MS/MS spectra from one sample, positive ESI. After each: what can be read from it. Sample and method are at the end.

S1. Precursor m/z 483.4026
95.0850 196 C7H11+
97.1007 129 C7H13+
109.1008 143 C8H13+
111.1164 88 C8H15+
121.1008 113 C9H13+
123.1165 105 C9H15+
135.1165 126 C10H15+
139.1115 81 C9H15O+
149.1321 100 C11H17+
153.1271 83 C10H17O+
345.3512 86 C25H45+
363.3613 162 C25H47O+
373.3454 196 C26H45O+
391.3564 521 C26H47O2+ (C3H8O3 lost)
409.3668 139 C26H49O3+ (C3H6O2 lost)
427.3778 94 C26H51O4+ (C3H4O lost)
465.3936 146 C29H53O4+ (H2O lost)
483.4033 999 precursor
Best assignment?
Tentative composition C29H55O5+. Confidence 0.69. It comes off at 9.8 min.
Structure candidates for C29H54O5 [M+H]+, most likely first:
O=C1CCCCCCCCCCCCCCCCCCCCCCCCC(=O)OC(CO)CO1 (in silico) 15%
something else 85%

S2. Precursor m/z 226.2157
95.0850 19 C7H11+
97.1004 31 C7H13+
100.0752 21 C5H10NO+
109.1005 28 C8H13+
111.0803 21 C7H11O+
111.1164 30 C8H15+
114.0909 45 C6H12NO+
121.1008 24 C9H13+
123.1163 18 C9H15+
128.1063 30 C7H14NO+ (C7H14 lost)
135.1166 36
139.1113 20 C9H15O+ (C5H13N lost)
149.1322 17 C11H17+ (C3H11NO lost)
156.1380 15 C9H18NO+ (C5H10 lost)
170.1537 15 C10H20NO+ (C4H8 lost)
191.1790 202 C14H23+ (H2O + NH3 lost)
209.1895 148 C14H25O+ (NH3 lost)
226.2160 999 precursor
Which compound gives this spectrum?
The ion is C14H28NO+. Likely class: Fatty Acyls. Confidence 0.92. It comes off at 9.9 min.

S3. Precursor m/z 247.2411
93.0693 23 C7H9+
95.0849 43 C7H11+
107.0850 40 C8H11+
109.1007 38 C8H13+
121.1007 97 C9H13+
123.1164 22 C9H15+
135.1164 172 C10H15+
137.1322 14 C10H17+
149.1320 134 C11H17+ (C7H14 lost)
151.1476 18 C11H19+ (C7H12 lost)
163.1476 83 C12H19+ (C6H12 lost)
165.1633 24 C12H21+ (C6H10 lost)
177.0178 17
177.1633 61 C13H21+ (C5H10 lost)
191.1789 49 C14H23+ (C4H8 lost)
205.1945 20 C15H25+ (C3H6 lost)
229.0852 29
247.2412 999 precursor
What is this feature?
The ion is C18H31+. Confidence 1.00. It comes off at 10.1 min.

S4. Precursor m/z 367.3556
95.0850 871 C7H11+
97.1006 889 C7H13+
109.1008 860 C8H13+
111.1164 699 C8H15+
121.1007 489 C9H13+
123.1165 589 C9H15+
135.1164 629 C10H15+
137.1320 486 C10H17+
139.1115 459 C9H15O+
149.1321 638 C11H17+
153.1270 424 C10H17O+
163.1478 617 C12H19+
167.1429 284 C11H19O+
177.1634 525 C13H21+
191.1791 320 C14H23+
205.1942 319
331.3352 999 C24H43+ (2 H2O lost)
349.3456 420 C24H45O+ (H2O lost)
What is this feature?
Likely formula C24H46O2 ([M+H]+, ion C24H47O2+). Confidence 0.73. It comes off at 10.1 min.

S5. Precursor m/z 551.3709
135.1164 139 C10H15+
221.0803 112 C12H13O4+
275.1272 221 C16H19O4+
277.1429 311 C16H21O4+
293.1376 999 C16H21O5+
339.1946 170 C22H27O3+
341.1737 139 C21H25O4+
343.1893 160 C21H27O4+
357.2051 300 C22H29O4+
359.1842 358 C21H27O5+
395.2545 104
397.2360 217 C25H33O4+
409.2357 243 C26H33O4+
415.2468 245 C25H35O5+
427.2468 272 C26H35O5+
465.2983 133 C30H41O4+ (C5H10O lost)
483.3088 329 C30H43O5+ (C5H8 lost)
551.3635 177
What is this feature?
Tentative composition C35H51O5+. Confidence 0.76. It comes off at 10.1 min.

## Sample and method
Source given for the study: soil microbial community
MS platform: LTQ Orbitrap Velos Pro
Run details: material: arid grassland soil; time: 20 min after wet-up; treatment: rewetting with water to 19% gravimetric water; method: LC-MS/MS positive mode, reversed-phase lipidomics
Project: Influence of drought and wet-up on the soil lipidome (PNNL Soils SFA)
